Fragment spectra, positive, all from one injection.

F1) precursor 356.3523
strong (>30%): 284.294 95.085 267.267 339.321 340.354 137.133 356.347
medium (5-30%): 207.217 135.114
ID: Composition C22H46NO2+; not identified further. tR 9.2 min.
Assigned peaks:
- 95.085 C7H11+
- 137.133 C10H17+
- 267.267 C18H35O+ (loss of C4H11NO)
- 284.294 C18H38NO+ (loss of C4H8O)
Chance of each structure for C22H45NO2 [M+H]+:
- (2-amino-2-methylpropyl) octadecanoate, CCCCCCCCCCCCCCCCCC(=O)OCC(C)(C)N 0.25
- not listed 0.75

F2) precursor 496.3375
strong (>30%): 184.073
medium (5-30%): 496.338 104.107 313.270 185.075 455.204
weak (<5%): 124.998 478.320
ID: Lipid: LPC 16:0 (C24H50NO7P, [M+H]+). tR 7.8 min.
Assigned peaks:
- 104.107 C5H14NO+
- 124.998 C2H6O4P+
- 184.073 C5H15NO4P+
- 313.270 C19H37O3+ (loss of C5H14NO4P)
- 496.338 C24H51NO7P+ precursor

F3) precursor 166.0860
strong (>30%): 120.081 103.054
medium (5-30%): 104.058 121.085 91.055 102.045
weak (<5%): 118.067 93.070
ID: Phenylalanine, NC(Cc1ccccc1)C(=O)O; C9H11NO2, [M+H]+. No standard was run. tR 0.9 min.
Assigned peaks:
- 91.055 C7H7+ benzyl/tropylium
- 103.054 C8H7+ (loss of CH5NO2)
- 118.067 C8H8N+ (loss of CH4O2)
- 120.081 C8H10N+ phenylalanine immonium
Chance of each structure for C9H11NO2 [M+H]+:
- Phenylalanine, NC(Cc1ccccc1)C(=O)O 0.92
- not listed 0.08

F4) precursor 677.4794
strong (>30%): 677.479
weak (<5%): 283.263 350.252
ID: Ion C34H70NaO11+, likely [M+Na]+ of C34H70O11; structure open. Class: Organooxygen compounds. This ion alone may not settle the call. tR 9.5 min.
Assigned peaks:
- 283.263 C18H35O2+
- 677.479 C34H70NaO11+ precursor

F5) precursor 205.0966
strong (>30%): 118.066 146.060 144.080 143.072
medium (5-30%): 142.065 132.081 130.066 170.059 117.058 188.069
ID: [M+H]+, C11H12N2O2, NC(Cc1c[nH]c2ccccc12)C(=O)O, Tryptophan [level 2]. Belongs to Organoheterocyclic compounds > Indoles and derivatives. tR 2.5 min.
Assigned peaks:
- 118.066 C8H8N+ (loss of C3H5NO2)
- 130.066 C9H8N+ indolylmethyl (quinolinium)
- 132.081 C9H10N+ (loss of C2H3NO2)
- 142.065 C10H8N+ (loss of CH5NO2)
- 144.080 C10H10N+ (loss of CH3NO2)
- 146.060 C9H8NO+ (loss of C2H5NO)
- 170.059 C11H8NO+ (loss of H2O + NH3)
- 188.069 C11H10NO2+ (loss of NH3)

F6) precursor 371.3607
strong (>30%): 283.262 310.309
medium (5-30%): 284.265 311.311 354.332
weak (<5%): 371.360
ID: Ion C22H47N2O2+, likely [M+H]+ of C22H46N2O2; structure open. tR 8.3 min.
Assigned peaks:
- 283.262 C18H35O2+ (loss of C4H12N2)
- 310.309 C20H40NO+ (loss of C2H7NO)
- 354.332 C22H44NO2+ (loss of NH3)
- 371.360 C22H47N2O2+ precursor
Chance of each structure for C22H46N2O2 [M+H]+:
- N-[2-(2-hydroxyethylamino)ethyl]octadecanamide, CCCCCCCCCCCCCCCCCC(=O)NCCNCCO 0.30
- N-(2-aminoethyl)-N-(2-hydroxyethyl)octadecanamide, CCCCCCCCCCCCCCCCCC(=O)N(CCN)CCO 0.03
- not listed 0.67

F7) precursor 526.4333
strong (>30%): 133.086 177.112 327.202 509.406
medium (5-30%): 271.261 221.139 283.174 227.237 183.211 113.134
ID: Ion C27H60NO8+, likely [M+NH4]+ of C27H56O8; structure open. Class: Organooxygen compounds. tR 9.1 min.
Assigned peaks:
- 113.134 C8H17+
- 183.211 C13H27+
- 227.237 C15H31O+
- 271.261 C17H35O2+
- 283.174 C12H27O7+
- 327.202 C14H31O8+ (loss of C13H29N)
- 509.406 C27H57O8+ (loss of NH3)
Chance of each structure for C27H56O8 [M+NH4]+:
- CCCCCCCCCCCCCOCCOCCOCCOCCOCCOCCOCCO 0.23
- CC(C)CCCCCCCCCCOCCOCCOCCOCCOCCOCCOCCO 0.15
- not listed 0.62

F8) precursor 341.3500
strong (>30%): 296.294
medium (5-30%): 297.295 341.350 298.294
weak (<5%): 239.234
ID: Ion C21H45N2O+, likely [M+H]+ of C21H44N2O; structure open. Class: Fatty Acyls. tR 7.8 min.
Assigned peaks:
- 296.294 C19H38NO+ (loss of C2H7N)
- 341.350 C21H45N2O+ precursor
Chance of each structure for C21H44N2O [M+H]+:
- N-[3-(dimethylamino)propyl]hexadecanamide, CCCCCCCCCCCCCCCC(=O)NCCCN(C)C 0.42
- N-[2-(dimethylamino)ethyl]-N-methylhexadecanamide, CCCCCCCCCCCCCCCC(=O)N(C)CCN(C)C 0.05
- N-[2-(dimethylamino)ethyl]heptadecanamide, CCCCCCCCCCCCCCCCC(=O)NCCN(C)C 0.04
- not listed 0.49

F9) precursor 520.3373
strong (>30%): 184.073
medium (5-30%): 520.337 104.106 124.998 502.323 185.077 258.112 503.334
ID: Level 3: LPC 18:2 | C26H50NO7P | [M+H]+. tR 7.5 min.
Assigned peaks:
- 104.106 C5H14NO+
- 124.998 C2H6O4P+
- 184.073 C5H15NO4P+
- 502.323 C26H49NO6P+ (loss of H2O)
- 520.337 C26H51NO7P+ precursor

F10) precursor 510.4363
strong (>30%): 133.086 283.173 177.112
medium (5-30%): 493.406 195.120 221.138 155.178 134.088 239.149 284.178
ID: Ion C27H60NO7+, likely [M+NH4]+ of C27H56O7; structure open. Class: Organooxygen compounds. tR 10.1 min.
Assigned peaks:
- 155.178 C11H23+
- 239.149 C10H23O6+
- 283.173 C12H27O7+
- 493.406 C27H57O7+ (loss of NH3)
Chance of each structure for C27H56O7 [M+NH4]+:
- CCCCCCCCCCCCCCCOCCOCCOCCOCCOCCOCCO 0.45
- not listed 0.55

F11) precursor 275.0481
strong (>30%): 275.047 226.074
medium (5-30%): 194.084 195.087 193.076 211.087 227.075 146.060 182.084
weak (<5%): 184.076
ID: Ensulizole, O=S(=O)(O)c1ccc2nc(-c3ccccc3)[nH]c2c1; C13H10N2O3S, [M+H]+. No standard was run. Class: Benzimidazoles. tR 3.1 min.
Assigned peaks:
- 146.060 C9H8NO+ (loss of C4H3NO2S)
- 184.076 C12H10NO+ (loss of CHNO2S)
- 193.076 C13H9N2+ (loss of H2O3S)
- 211.087 C13H11N2O+ (loss of O2S)
- 275.047 C13H11N2O3S+ precursor
Chance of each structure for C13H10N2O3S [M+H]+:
- Ensulizole, O=S(=O)(O)c1ccc2nc(-c3ccccc3)[nH]c2c1 0.94
- not listed 0.06

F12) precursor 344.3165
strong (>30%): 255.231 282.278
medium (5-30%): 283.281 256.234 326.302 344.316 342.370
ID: Best ion formula, uncertain: C20H42NO3+. tR 7.6 min.
Assigned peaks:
- 255.231 C16H31O2+ (loss of C4H11NO)
- 282.278 C18H36NO+ (loss of C2H6O2)
- 326.302 C20H40NO2+ (loss of H2O)
- 344.316 C20H42NO3+ precursor

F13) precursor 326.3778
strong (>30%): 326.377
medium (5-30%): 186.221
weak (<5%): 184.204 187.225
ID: [M]+ of C22H48N: Didecyl-dimethylammonium, CCCCCCCCCC[N+](C)(C)CCCCCCCCCC, or an isomer much like it. Class: Organonitrogen compounds. tR 8.8 min.
Assigned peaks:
- 184.204 C12H26N+ (loss of C10H22)
- 186.221 C12H28N+ (loss of C10H20)
- 326.377 C22H48N+ precursor
Chance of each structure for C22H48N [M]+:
- Didecyl-dimethylammonium, CCCCCCCCCC[N+](C)(C)CCCCCCCCCC 0.96
- not listed 0.04

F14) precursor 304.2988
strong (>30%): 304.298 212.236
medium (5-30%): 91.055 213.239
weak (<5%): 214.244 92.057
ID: [M]+ of C21H38N: Benzododecinium, CCCCCCCCCCCC[N+](C)(C)Cc1ccccc1, or an isomer much like it. Class: Benzene and substituted derivatives. tR 7.6 min.
Assigned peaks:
- 91.055 C7H7+
- 212.236 C14H30N+ (loss of C7H8)
- 304.298 C21H38N+ precursor
Chance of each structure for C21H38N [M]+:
- Benzododecinium, CCCCCCCCCCCC[N+](C)(C)Cc1ccccc1 0.97
- not listed 0.03

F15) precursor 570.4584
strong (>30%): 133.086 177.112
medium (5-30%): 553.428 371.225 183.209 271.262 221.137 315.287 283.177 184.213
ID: Ion C29H64NO9+, likely [M+NH4]+ of C29H60O9; structure open. Class: Organooxygen compounds. tR 9.1 min.
Assigned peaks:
- 133.086 C6H13O3+
- 183.209 C13H27+
- 221.137 C10H21O5+
- 271.262 C17H35O2+
- 371.225 C16H35O9+ (loss of C13H29N)
- 553.428 C29H61O9+ (loss of NH3)
Chance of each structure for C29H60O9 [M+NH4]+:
- CCCCCCCCCCCCCOCCOCCOCCOCCOCCOCCOCCOCCO 0.28
- CC(C)CCCCCCCCCCOCCOCCOCCOCCOCCOCCOCCOCCO 0.10
- not listed 0.62

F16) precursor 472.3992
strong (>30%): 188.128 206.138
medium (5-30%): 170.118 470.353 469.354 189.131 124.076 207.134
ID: Ion C27H54NO5+, likely [M+H]+ of C27H53NO5; structure open. Class: Fatty Acyls. tR 10.9 min.
Assigned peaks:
- 124.076 C7H10NO+
- 170.118 C9H16NO2+
- 188.128 C9H18NO3+
- 206.138 C9H20NO4+
Chance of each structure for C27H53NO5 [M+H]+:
- CCCCCCCCCCCCCCCCCC(=O)OCCCNC(=O)C(O)C(C)(C)CO (in silico) 0.20
- not listed 0.80

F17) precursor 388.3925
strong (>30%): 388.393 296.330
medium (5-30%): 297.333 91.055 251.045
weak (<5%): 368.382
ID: [M]+ of C27H50N: N-Benzyldimethylstearyl ammonium, CCCCCCCCCCCCCCCCCC[N+](C)(C)Cc1ccccc1, or an isomer much like it. Class: Benzene and substituted derivatives. tR 9.9 min.
Assigned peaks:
- 91.055 C7H7+
- 296.330 C20H42N+ (loss of C7H8)
- 388.393 C27H50N+ precursor
Chance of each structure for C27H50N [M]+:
- N-Benzyldimethylstearyl ammonium, CCCCCCCCCCCCCCCCCC[N+](C)(C)Cc1ccccc1 0.92
- not listed 0.08

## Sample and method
Organism listed for the study: Homo sapiens
MS platform: maXis
Preparation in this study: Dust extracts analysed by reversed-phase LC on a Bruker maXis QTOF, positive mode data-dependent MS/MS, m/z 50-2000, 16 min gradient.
Health: no asthma
Material: child mattress dust
Data set: Mattress Dust
MassIVE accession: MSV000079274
